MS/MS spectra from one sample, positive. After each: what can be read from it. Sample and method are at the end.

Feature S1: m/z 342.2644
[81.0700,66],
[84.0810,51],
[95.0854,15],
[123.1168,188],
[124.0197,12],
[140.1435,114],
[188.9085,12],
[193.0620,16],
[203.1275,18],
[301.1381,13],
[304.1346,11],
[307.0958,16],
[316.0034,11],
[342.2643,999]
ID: Ion formula C19H36NO4+; adduct and structure open. Likely class: Fatty Acyls. RT = 380 s.
Fragment ions: 81.0700 = C6H9+; 84.0810 = C5H10N+; 95.0854 = C7H11+; 123.1168 = C9H15+; 140.1435 = C9H18N+; 203.1275 = C10H19O4+; 342.2643 = C19H36NO4+ precursor

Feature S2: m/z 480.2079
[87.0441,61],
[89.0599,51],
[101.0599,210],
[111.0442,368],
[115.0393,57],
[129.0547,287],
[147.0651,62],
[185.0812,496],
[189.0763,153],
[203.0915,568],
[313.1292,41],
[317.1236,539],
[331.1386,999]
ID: Ion C20H34NO12+, likely [M+NH4]+ of C20H30O12; structure open. RT = 364 s.
Fragment ions: 87.0441 = C4H7O2+; 89.0599 = C4H9O2+; 101.0599 = C5H9O2+; 111.0442 = C6H7O2+; 115.0393 = C5H7O3+; 129.0547 = C6H9O3+; 147.0651 = C6H11O4+; 185.0812 = C9H13O4+; 189.0763 = C8H13O5+; 203.0915 = C9H15O5+; 313.1292 = C15H21O7+; 317.1236 = C14H21O8+; 331.1386 = C15H23O8+

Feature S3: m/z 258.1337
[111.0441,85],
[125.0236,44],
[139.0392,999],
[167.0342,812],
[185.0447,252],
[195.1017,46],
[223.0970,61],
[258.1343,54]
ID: Ion C12H20NO5+, likely [M+NH4]+ of C12H16O5; structure open. RT = 342 s.
Fragment ions: 111.0441 = C6H7O2+; 125.0236 = C6H5O3+; 139.0392 = C7H7O3+; 185.0447 = C8H9O5+ (loss of C4H11N); 195.1017 = C11H15O3+ (loss of CH5NO2); 223.0970 = C12H15O4+ (loss of H2O + NH3); 258.1343 = C12H20NO5+ precursor

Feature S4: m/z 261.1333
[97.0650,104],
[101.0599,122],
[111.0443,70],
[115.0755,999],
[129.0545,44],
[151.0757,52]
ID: Ion C12H21O6+, likely [M+H]+ of C12H20O6; structure open. RT = 343 s.
Fragment ions: 97.0650 = C6H9O+; 101.0599 = C5H9O2+; 111.0443 = C6H7O2+; 115.0755 = C6H11O2+; 129.0545 = C6H9O3+; 151.0757 = C9H11O2+
Ranked candidates for C12H20O6 [M+H]+: 6-(5-carboxypentoxy)-6-oxohexanoic acid, O=C(O)CCCCCOC(=O)CCCCC(=O)O: 0.16; none of these: 0.84

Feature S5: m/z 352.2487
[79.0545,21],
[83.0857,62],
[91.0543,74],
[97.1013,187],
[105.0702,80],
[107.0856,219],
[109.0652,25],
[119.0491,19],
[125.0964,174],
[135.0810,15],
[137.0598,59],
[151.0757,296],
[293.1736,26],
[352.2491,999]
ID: Ion formula C20H34NO4+; adduct and structure open. RT = 363 s.
Fragment ions: 79.0545 = C6H7+; 83.0857 = C6H11+; 91.0543 = C7H7+; 97.1013 = C7H13+; 105.0702 = C8H9+; 107.0856 = C8H11+; 109.0652 = C7H9O+; 119.0491 = C8H7O+; 125.0964 = C8H13O+; 135.0810 = C9H11O+; 137.0598 = C8H9O2+; 151.0757 = C9H11O2+; 352.2491 = C20H34NO4+ precursor

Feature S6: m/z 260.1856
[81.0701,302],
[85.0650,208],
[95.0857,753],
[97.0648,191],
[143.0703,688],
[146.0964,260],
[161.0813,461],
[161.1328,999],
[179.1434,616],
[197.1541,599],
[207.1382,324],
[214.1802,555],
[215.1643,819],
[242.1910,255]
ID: Ion formula C13H26NO4+; adduct and structure open. RT = 364 s.
Fragment ions: 81.0701 = C6H9+; 85.0650 = C5H9O+; 95.0857 = C7H11+; 97.0648 = C6H9O+; 143.0703 = C7H11O3+; 161.0813 = C7H13O4+ (loss of C6H13N); 161.1328 = C12H17+ (loss of CH9NO4); 179.1434 = C12H19O+ (loss of CH7NO3); 197.1541 = C12H21O2+ (loss of CH5NO2); 207.1382 = C13H19O2+ (loss of 2 H2O + NH3); 214.1802 = C12H24NO2+ (loss of CH2O2); 215.1643 = C12H23O3+ (loss of CH3NO)

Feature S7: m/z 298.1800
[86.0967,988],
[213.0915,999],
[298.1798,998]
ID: Ion C19H24NO2+, likely [M+H]+ of C19H23NO2; structure open. RT = 338 s.
Fragment ions: 86.0967 = C5H12N+; 213.0915 = C14H13O2+ (loss of C5H11N); 298.1798 = C19H24NO2+ precursor

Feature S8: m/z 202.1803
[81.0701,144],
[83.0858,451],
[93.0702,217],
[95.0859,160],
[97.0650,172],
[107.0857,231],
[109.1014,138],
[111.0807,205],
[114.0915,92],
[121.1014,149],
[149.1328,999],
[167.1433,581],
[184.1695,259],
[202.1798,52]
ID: Ion formula C11H24NO2+; adduct and structure open. RT = 361 s.
Fragment ions: 81.0701 = C6H9+; 83.0858 = C6H11+; 93.0702 = C7H9+; 95.0859 = C7H11+; 97.0650 = C6H9O+; 107.0857 = C8H11+ (loss of C3H13NO2); 109.1014 = C8H13+ (loss of C3H11NO2); 111.0807 = C7H11O+ (loss of C4H13NO); 114.0915 = C6H12NO+ (loss of C5H12O); 121.1014 = C9H13+ (loss of C2H11NO2); 149.1328 = C11H17+ (loss of 2 H2O + NH3); 167.1433 = C11H19O+ (loss of H2O + NH3); 184.1695 = C11H22NO+ (loss of H2O); 202.1798 = C11H24NO2+ precursor

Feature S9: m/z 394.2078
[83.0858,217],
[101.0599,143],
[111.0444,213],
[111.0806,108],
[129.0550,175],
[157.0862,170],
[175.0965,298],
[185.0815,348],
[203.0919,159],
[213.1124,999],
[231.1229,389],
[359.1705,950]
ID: Ion C17H32NO9+, likely [M+NH4]+ of C17H28O9; structure open. RT = 361 s.
Fragment ions: 83.0858 = C6H11+; 101.0599 = C5H9O2+; 111.0444 = C6H7O2+; 111.0806 = C7H11O+; 129.0550 = C6H9O3+; 157.0862 = C8H13O3+; 175.0965 = C8H15O4+; 185.0815 = C9H13O4+; 203.0919 = C9H15O5+; 213.1124 = C11H17O4+; 231.1229 = C11H19O5+; 359.1705 = C17H27O8+ (loss of H2O + NH3)

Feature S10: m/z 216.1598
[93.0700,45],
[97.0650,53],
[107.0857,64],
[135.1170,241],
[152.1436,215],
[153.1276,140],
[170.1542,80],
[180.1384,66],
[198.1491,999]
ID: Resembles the [M+H]+ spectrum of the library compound (CCCC(C)CC(CN)CC(=O)O, m/z 188.1645); the precursor differs by +CO. So [M+H]+ of C11H21NO3. The scaffold is a hypothesis. RT = 352 s.
Fragment ions: 93.0700 = C7H9+; 97.0650 = C6H9O+; 107.0857 = C8H11+; 135.1170 = C10H15+ (loss of CH7NO3); 152.1436 = C10H18N+ (loss of CH2O2 + H2O); 153.1276 = C10H17O+ (loss of CH5NO2); 170.1542 = C10H20NO+ (loss of CH2O2); 180.1384 = C11H18NO+ (loss of 2 H2O); 198.1491 = C11H20NO2+ (loss of H2O)

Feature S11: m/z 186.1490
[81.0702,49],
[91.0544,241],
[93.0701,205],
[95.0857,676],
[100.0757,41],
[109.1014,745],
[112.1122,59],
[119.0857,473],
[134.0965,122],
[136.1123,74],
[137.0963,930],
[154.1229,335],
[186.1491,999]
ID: Ion formula C10H20NO2+; adduct and structure open. RT = 350 s.
Fragment ions: 81.0702 = C6H9+; 91.0544 = C7H7+ (loss of C3H13NO2); 93.0701 = C7H9+ (loss of C3H11NO2); 95.0857 = C7H11+ (loss of C3H9NO2); 100.0757 = C5H10NO+ (loss of C5H10O); 109.1014 = C8H13+ (loss of C2H7NO2); 112.1122 = C7H14N+ (loss of C3H6O2); 119.0857 = C9H11+ (loss of CH9NO2); 134.0965 = C9H12N+ (loss of CH8O2); 136.1123 = C9H14N+ (loss of CH6O2); 137.0963 = C9H13O+ (loss of CH7NO); 154.1229 = C9H16NO+ (loss of CH4O); 186.1491 = C10H20NO2+ precursor

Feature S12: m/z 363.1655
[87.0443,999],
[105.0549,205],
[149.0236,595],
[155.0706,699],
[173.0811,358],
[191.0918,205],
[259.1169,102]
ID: Ion formula C16H27O9+; adduct and structure open. Likely class: Carboxylic acids and derivatives. RT = 376 s.
Fragment ions: 87.0443 = C4H7O2+; 105.0549 = C4H9O3+; 149.0236 = C8H5O3+; 155.0706 = C8H11O3+; 173.0811 = C8H13O4+; 191.0918 = C8H15O5+

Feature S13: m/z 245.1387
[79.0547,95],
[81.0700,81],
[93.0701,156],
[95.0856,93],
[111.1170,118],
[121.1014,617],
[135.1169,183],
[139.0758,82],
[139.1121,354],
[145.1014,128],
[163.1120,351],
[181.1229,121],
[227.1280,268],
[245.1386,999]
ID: Ion C12H21O5+, likely [M+H]+ of C12H20O5; structure open. RT = 336 s.
Fragment ions: 79.0547 = C6H7+; 81.0700 = C6H9+; 93.0701 = C7H9+; 95.0856 = C7H11+; 111.1170 = C8H15+; 121.1014 = C9H13+; 135.1169 = C10H15+; 139.0758 = C8H11O2+; 139.1121 = C9H15O+; 145.1014 = C11H13+; 163.1120 = C11H15O+ (loss of CH6O4); 181.1229 = C11H17O2+ (loss of CH2O2 + H2O); 227.1280 = C12H19O4+ (loss of H2O); 245.1386 = C12H21O5+ precursor
Ranked candidates for C12H20O5 [M+H]+: Pandangolide 1a, CC1CCCCCC(O)C(=O)C(O)CC(=O)O1: 0.05; 6-[5-(carboxymethyl)oxolan-2-yl]hexanoic acid, O=C(O)CCCCCC1CCC(CC(=O)O)O1: 0.05; O=C(O)CCCCCCCC1OC(=O)CC1O: 0.03; none of these: 0.87

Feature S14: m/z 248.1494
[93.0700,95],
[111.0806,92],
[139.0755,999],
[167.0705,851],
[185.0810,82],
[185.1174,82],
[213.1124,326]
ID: Ion C11H22NO5+, likely [M+NH4]+ of C11H18O5; structure open. RT = 346 s.
Fragment ions: 93.0700 = C7H9+; 111.0806 = C7H11O+; 139.0755 = C8H11O2+; 167.0705 = C9H11O3+ (loss of C2H11NO2); 185.0810 = C9H13O4+ (loss of C2H9NO); 185.1174 = C10H17O3+ (loss of CH5NO2); 213.1124 = C11H17O4+ (loss of H2O + NH3)

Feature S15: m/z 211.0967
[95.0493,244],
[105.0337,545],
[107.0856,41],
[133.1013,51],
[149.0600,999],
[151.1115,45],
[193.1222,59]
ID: Ion formula C11H15O4+; adduct and structure open. Likely class: Benzene and substituted derivatives. RT = 347 s.
Fragment ions: 95.0493 = C6H7O+; 105.0337 = C7H5O+; 107.0856 = C8H11+; 133.1013 = C10H13+ (loss of CH2O4); 149.0600 = C9H9O2+ (loss of C2H6O2)

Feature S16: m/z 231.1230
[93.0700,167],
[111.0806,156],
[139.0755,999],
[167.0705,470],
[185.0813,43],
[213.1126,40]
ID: Ion C11H19O5+, likely [M+H]+ of C11H18O5; structure open. RT = 345 s.
Fragment ions: 93.0700 = C7H9+; 111.0806 = C7H11O+; 139.0755 = C8H11O2+ (loss of C3H8O3); 167.0705 = C9H11O3+ (loss of C2H8O2); 185.0813 = C9H13O4+ (loss of C2H6O); 213.1126 = C11H17O4+ (loss of H2O)
Ranked candidates for C11H18O5 [M+H]+: dimethyl 4-oxononanedioate, COC(=O)CCCCC(=O)CCC(=O)OC: 0.18; none of these: 0.82

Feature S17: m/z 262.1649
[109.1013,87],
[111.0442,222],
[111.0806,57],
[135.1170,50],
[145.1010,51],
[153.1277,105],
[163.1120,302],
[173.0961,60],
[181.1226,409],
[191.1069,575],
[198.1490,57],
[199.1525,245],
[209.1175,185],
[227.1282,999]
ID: Ion C12H24NO5+, likely [M+NH4]+ of C12H20O5; structure open. RT = 353 s.
Fragment ions: 109.1013 = C8H13+; 111.0442 = C6H7O2+; 111.0806 = C7H11O+; 135.1170 = C10H15+; 145.1010 = C11H13+; 153.1277 = C10H17O+; 163.1120 = C11H15O+ (loss of CH9NO4); 173.0961 = C12H13O+ (loss of H11NO4); 181.1226 = C11H17O2+ (loss of CH7NO3); 191.1069 = C12H15O2+ (loss of H9NO3); 198.1490 = C11H20NO2+ (loss of CH2O2 + H2O); 209.1175 = C12H17O3+ (loss of 2 H2O + NH3); 227.1282 = C12H19O4+ (loss of H2O + NH3)
Ranked candidates for C12H20O5 [M+NH4]+: 4-Oxododecanedioic acid, O=C(O)CCCCCCCC(=O)CCC(=O)O: 0.30; 6-Oxododecanedioic acid, O=C(O)CCCCCC(=O)CCCCC(=O)O: 0.04; none of these: 0.66

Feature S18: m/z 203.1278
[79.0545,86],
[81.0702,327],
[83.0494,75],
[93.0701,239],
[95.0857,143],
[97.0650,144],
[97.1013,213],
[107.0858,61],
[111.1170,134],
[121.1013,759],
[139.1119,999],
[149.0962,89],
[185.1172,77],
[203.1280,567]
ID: C10H18O4, [M+H]+: Sebacic acid or an isomer (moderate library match). C(CCCCCCCC(=O)O)C(=O)O. (Fatty Acyls). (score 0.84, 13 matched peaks). RT = 378 s.
Fragment ions: 79.0545 = C6H7+; 81.0702 = C6H9+; 83.0494 = C5H7O+; 93.0701 = C7H9+; 95.0857 = C7H11+; 97.0650 = C6H9O+; 97.1013 = C7H13+; 107.0858 = C8H11+ (loss of C2H8O4); 111.1170 = C8H15+ (loss of C2H4O4); 121.1013 = C9H13+ (loss of CH6O4); 139.1119 = C9H15O+ (loss of CH2O2 + H2O); 149.0962 = C10H13O+ (loss of 3 H2O); 203.1280 = C10H19O4+ precursor

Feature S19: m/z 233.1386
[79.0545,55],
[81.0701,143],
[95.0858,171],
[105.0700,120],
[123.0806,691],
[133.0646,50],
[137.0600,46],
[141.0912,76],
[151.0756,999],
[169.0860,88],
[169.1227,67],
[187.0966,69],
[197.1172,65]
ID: Ion C11H21O5+, likely [M+H]+ of C11H20O5; structure open. RT = 349 s.
Fragment ions: 79.0545 = C6H7+; 81.0701 = C6H9+; 95.0858 = C7H11+; 105.0700 = C8H9+; 123.0806 = C8H11O+; 133.0646 = C9H9O+; 137.0600 = C8H9O2+ (loss of C3H12O3); 141.0912 = C8H13O2+ (loss of C3H8O3); 151.0756 = C9H11O2+ (loss of C2H10O3); 169.0860 = C9H13O3+ (loss of C2H8O2); 169.1227 = C10H17O2+ (loss of CH2O2 + H2O); 187.0966 = C9H15O4+ (loss of C2H6O); 197.1172 = C11H17O3+ (loss of 2 H2O)

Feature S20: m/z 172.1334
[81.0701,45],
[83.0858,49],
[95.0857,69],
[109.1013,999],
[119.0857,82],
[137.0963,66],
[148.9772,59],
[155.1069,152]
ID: Ion C9H18NO2+, likely [M+NH4]+ of C9H14O2; structure open. RT = 350 s.
Fragment ions: 81.0701 = C6H9+ (loss of C3H9NO2); 83.0858 = C6H11+ (loss of C3H7NO2); 95.0857 = C7H11+ (loss of C2H7NO2); 109.1013 = C8H13+ (loss of CH5NO2); 119.0857 = C9H11+ (loss of 2 H2O + NH3); 137.0963 = C9H13O+ (loss of H2O + NH3); 155.1069 = C9H15O2+ (loss of NH3)

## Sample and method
MS platform: Q-Exactive
Run type: blank
Method: Q-Exactive LC-MS/MS
Title: DOM Scripps Pier - 02162016
Accession: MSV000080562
